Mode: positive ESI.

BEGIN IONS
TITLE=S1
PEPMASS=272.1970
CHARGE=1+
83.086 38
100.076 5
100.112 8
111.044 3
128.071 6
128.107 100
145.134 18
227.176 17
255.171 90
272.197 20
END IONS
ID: Composition C13H26N3O3+; not identified further. Likely class: Carboxylic acids and derivatives. Observed at 188 s.
Peak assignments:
83.086 C6H11+
100.076 C5H10NO+
100.112 C6H14N+
128.071 C6H10NO2+
128.107 C7H14NO+
145.134 C7H17N2O+
227.176 C12H23N2O2+ (CH3NO lost)
255.171 C13H23N2O3+ (NH3 lost)
272.197 C13H26N3O3+ (precursor)

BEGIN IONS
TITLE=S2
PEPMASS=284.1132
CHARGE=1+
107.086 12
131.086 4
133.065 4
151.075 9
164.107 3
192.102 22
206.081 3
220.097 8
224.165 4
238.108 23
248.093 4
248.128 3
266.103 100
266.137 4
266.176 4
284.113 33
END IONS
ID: Composition C13H18NO6+; not identified further. Observed at 189 s.
Peak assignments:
107.086 C8H11+
133.065 C9H9O+
151.075 C9H11O2+
192.102 C11H14NO2+ (C2H4O4 lost)
220.097 C12H14NO3+ (CH2O2 + H2O lost)
238.108 C12H16NO4+ (CH2O2 lost)
248.093 C13H14NO4+ (2 H2O lost)
266.103 C13H16NO5+ (H2O lost)
284.113 C13H18NO6+ (precursor)

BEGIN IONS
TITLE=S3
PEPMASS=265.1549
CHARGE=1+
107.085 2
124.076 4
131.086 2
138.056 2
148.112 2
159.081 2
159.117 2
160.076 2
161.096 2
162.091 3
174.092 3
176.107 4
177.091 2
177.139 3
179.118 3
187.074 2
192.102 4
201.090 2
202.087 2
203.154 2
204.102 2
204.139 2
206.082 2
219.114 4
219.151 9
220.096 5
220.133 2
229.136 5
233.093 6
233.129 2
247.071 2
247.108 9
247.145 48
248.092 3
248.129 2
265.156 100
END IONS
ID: Composition C14H21N2O3+; not identified further. Observed at 192 s.
Peak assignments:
124.076 C7H10NO+
131.086 C10H11+
159.117 C12H15+
160.076 C10H10NO+
162.091 C10H12NO+
174.092 C11H12NO+ (C3H9NO2 lost)
176.107 C11H14NO+ (C3H7NO2 lost)
177.091 C11H13O2+ (C3H8N2O lost)
177.139 C11H17N2+ (C3H4O3 lost)
179.118 C10H15N2O+ (C4H6O2 lost)
192.102 C11H14NO2+ (C3H7NO lost)
202.087 C12H12NO2+ (C2H9NO lost)
203.154 C13H19N2+ (CH2O3 lost)
219.114 C12H15N2O2+ (C2H6O lost)
220.096 C12H14NO3+ (C2H7N lost)
233.129 C13H17N2O2+ (CH4O lost)
247.145 C14H19N2O2+ (H2O lost)
265.156 C14H21N2O3+ (precursor)

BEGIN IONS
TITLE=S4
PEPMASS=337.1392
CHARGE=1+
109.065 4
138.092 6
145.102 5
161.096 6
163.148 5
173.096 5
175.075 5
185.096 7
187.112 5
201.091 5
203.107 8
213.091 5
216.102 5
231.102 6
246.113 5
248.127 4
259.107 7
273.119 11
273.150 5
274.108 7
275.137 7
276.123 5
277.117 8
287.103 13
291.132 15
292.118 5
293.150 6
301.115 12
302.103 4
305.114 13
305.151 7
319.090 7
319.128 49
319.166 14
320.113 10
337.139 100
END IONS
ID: Composition C16H21N2O6+; not identified further. Observed at 193 s.
Peak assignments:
109.065 C7H9O+
138.092 C8H12NO+
145.102 C11H13+
161.096 C11H13O+
163.148 C12H19+
173.096 C12H13O+
175.075 C11H11O2+
185.096 C13H13O+
187.112 C13H15O+
201.091 C13H13O2+
203.107 C13H15O2+
213.091 C14H13O2+
216.102 C13H14NO2+
231.102 C14H15O3+
246.113 C14H16NO3+ (C2H5NO3 lost)
259.107 C14H15N2O3+ (C2H6O3 lost)
274.108 C15H16NO4+ (CH5NO2 lost)
276.123 C15H18NO4+ (CH3NO2 lost)
287.103 C15H15N2O4+ (CH6O2 lost)
292.118 C15H18NO5+ (CH3NO lost)
293.150 C15H21N2O4+ (CO2 lost)
302.103 C16H16NO5+ (H2O + NH3 lost)
305.114 C15H17N2O5+ (CH4O lost)
319.128 C16H19N2O5+ (H2O lost)
320.113 C16H18NO6+ (NH3 lost)
337.139 C16H21N2O6+ (precursor)

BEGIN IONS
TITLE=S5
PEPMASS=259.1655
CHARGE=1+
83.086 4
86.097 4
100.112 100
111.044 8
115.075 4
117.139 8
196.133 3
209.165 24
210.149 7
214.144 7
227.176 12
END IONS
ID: Composition C12H23N2O4+; not identified further. Observed at 193 s.
Peak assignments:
83.086 C6H11+
86.097 C5H12N+
100.112 C6H14N+
111.044 C6H7O2+
117.139 C6H17N2+
214.144 C11H20NO3+ (CH3NO lost)

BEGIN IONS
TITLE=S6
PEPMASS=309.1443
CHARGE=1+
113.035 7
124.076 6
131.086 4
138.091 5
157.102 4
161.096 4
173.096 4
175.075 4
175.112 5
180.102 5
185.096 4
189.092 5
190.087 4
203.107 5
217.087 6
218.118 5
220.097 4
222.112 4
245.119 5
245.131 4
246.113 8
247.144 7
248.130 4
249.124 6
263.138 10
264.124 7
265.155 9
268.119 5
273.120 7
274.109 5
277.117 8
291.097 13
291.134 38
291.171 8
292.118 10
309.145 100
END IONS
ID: Composition C15H21N2O5+; not identified further. Observed at 194 s.
Peak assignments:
113.035 C4H5N2O2+
124.076 C7H10NO+
131.086 C10H11+
138.091 C8H12NO+
157.102 C12H13+
161.096 C11H13O+
173.096 C12H13O+
175.075 C11H11O2+
175.112 C12H15O+
180.102 C10H14NO2+
185.096 C13H13O+
189.092 C12H13O2+
190.087 C11H12NO2+
203.107 C13H15O2+
217.087 C13H13O3+ (C2H8N2O2 lost)
218.118 C13H16NO2+ (C2H5NO3 lost)
220.097 C12H14NO3+ (C3H7NO2 lost)
222.112 C12H16NO3+ (C3H5NO2 lost)
246.113 C14H16NO3+ (CH5NO2 lost)
247.144 C14H19N2O2+ (CH2O3 lost)
249.124 C13H17N2O3+ (C2H4O2 lost)
264.124 C14H18NO4+ (CH3NO lost)
265.155 C14H21N2O3+ (CO2 lost)
268.119 C13H18NO5+ (C2H3N lost)
291.134 C15H19N2O4+ (H2O lost)
292.118 C15H18NO5+ (NH3 lost)
309.145 C15H21N2O5+ (precursor)

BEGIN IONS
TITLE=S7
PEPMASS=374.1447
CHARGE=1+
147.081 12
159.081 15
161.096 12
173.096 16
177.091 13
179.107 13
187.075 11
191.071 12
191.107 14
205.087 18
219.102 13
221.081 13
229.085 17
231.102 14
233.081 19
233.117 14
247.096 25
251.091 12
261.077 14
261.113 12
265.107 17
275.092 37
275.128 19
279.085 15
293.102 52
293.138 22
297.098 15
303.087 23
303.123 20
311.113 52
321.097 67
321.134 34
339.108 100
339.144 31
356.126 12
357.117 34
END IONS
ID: Ion C16H24NO9+, likely [M+NH4]+ of C16H20O9; structure open. Observed at 194 s.
Peak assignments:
147.081 C10H11O+
159.081 C11H11O+
161.096 C11H13O+
173.096 C12H13O+
177.091 C11H13O2+
179.107 C11H15O2+
187.075 C12H11O2+
191.071 C11H11O3+
191.107 C12H15O2+
205.087 C12H13O3+
219.102 C13H15O3+
221.081 C12H13O4+
229.085 C14H13O3+
231.102 C14H15O3+
233.081 C13H13O4+
233.117 C14H17O3+
247.096 C14H15O4+
251.091 C13H15O5+
261.113 C15H17O4+
265.107 C14H17O5+
275.092 C15H15O5+ (CH9NO4 lost)
293.102 C15H17O6+ (CH7NO3 lost)
297.098 C14H17O7+ (C2H7NO2 lost)
303.087 C16H15O6+ (H9NO3 lost)
311.113 C15H19O7+ (CH5NO2 lost)
321.097 C16H17O7+ (2 H2O + NH3 lost)
339.108 C16H19O8+ (H2O + NH3 lost)
357.117 C16H21O9+ (NH3 lost)

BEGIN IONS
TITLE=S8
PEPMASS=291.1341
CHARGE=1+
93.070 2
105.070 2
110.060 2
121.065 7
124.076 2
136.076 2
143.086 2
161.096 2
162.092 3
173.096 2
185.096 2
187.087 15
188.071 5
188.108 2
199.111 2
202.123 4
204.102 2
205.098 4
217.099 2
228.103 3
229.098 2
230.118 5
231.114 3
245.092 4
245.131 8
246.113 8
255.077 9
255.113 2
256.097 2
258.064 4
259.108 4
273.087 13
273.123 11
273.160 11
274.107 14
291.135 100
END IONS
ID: Composition C15H19N2O4+; not identified further. Observed at 197 s.
Peak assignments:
93.070 C7H9+
105.070 C8H9+
110.060 C6H8NO+
121.065 C8H9O+
124.076 C7H10NO+
136.076 C8H10NO+
143.086 C11H11+
161.096 C11H13O+
162.092 C10H12NO+
173.096 C12H13O+
185.096 C13H13O+
187.087 C11H11N2O+
188.071 C11H10NO2+
188.108 C12H14NO+
199.111 C14H15O+ (CH4N2O3 lost)
202.123 C13H16NO+ (C2H3NO3 lost)
204.102 C12H14NO2+ (C3H5NO2 lost)
205.098 C11H13N2O2+ (C4H6O2 lost)
228.103 C14H14NO2+ (CH5NO2 lost)
229.098 C13H13N2O2+ (C2H6O2 lost)
230.118 C14H16NO2+ (CH3NO2 lost)
245.092 C13H13N2O3+ (C2H6O lost)
246.113 C14H16NO3+ (CH3NO lost)
255.113 C15H15N2O2+ (2 H2O lost)
256.097 C15H14NO3+ (H2O + NH3 lost)
259.108 C14H15N2O3+ (CH4O lost)
273.123 C15H17N2O3+ (H2O lost)
274.107 C15H16NO4+ (NH3 lost)
291.135 C15H19N2O4+ (precursor)

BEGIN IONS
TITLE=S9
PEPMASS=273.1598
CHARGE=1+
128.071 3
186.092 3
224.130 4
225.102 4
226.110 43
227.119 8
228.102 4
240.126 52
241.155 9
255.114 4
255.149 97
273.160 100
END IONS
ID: Composition C16H21N2O2+; not identified further. Observed at 198 s.
Peak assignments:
225.102 C14H13N2O+ (C2H8O lost)
226.110 C14H14N2O+•
228.102 C14H14NO2+ (C2H7N lost)
240.126 C15H16N2O+•
255.149 C16H19N2O+ (H2O lost)
273.160 C16H21N2O2+ (precursor)

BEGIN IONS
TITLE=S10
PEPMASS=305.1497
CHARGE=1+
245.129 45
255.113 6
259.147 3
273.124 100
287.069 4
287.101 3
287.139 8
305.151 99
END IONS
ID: Composition C16H21N2O4+; not identified further. Observed at 200 s.
Peak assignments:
245.129 C14H17N2O2+ (C2H4O2 lost)
255.113 C15H15N2O2+ (CH6O2 lost)
273.124 C15H17N2O3+ (CH4O lost)
287.139 C16H19N2O3+ (H2O lost)
305.151 C16H21N2O4+ (precursor)

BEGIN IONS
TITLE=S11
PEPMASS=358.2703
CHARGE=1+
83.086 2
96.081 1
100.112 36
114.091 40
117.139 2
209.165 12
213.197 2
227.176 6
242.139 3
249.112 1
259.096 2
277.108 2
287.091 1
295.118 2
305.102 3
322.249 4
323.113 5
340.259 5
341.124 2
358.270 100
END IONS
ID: Ion C18H36N3O4+, likely [M+H]+ of C18H35N3O4; structure open. Likely class: Fatty Acyls. Observed at 201 s.
Chance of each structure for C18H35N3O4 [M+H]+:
6-[6-(6-aminohexanoylamino)hexanoylamino]hexanoic acid, NCCCCCC(=O)NCCCCCC(=O)NCCCCCC(=O)O 0.06
NCCCCCCNC(=O)CCCCC(=O)NCCCCCC(=O)O (in silico) 0.05
not listed 0.89
Peak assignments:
83.086 C6H11+
100.112 C6H14N+
114.091 C6H12NO+
117.139 C6H17N2+
209.165 C12H21N2O+
213.197 C12H25N2O+
227.176 C12H23N2O2+
242.139 C12H20NO4+
322.249 C18H32N3O2+ (2 H2O lost)
340.259 C18H34N3O3+ (H2O lost)
358.270 C18H36N3O4+ (precursor)

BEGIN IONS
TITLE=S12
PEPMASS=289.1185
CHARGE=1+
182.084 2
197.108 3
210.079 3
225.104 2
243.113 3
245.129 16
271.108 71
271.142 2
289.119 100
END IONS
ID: Ion C15H17N2O4+, likely [M+H]+ of C15H16N2O4; structure open. Observed at 201 s.
Peak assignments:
197.108 C13H13N2+ (C2H4O4 lost)
245.129 C14H17N2O2+ (CO2 lost)
271.108 C15H15N2O3+ (H2O lost)
289.119 C15H17N2O4+ (precursor)

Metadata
Source given for the study: environmental samples
MS platform: Q Exactive
Material: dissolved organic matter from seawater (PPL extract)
Extract: solid phase extraction (PPL), methanol
Method: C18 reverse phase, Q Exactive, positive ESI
Title: Lab ETNP 2017 and 2018
Keywords: DOM, marine metabolomes
Repository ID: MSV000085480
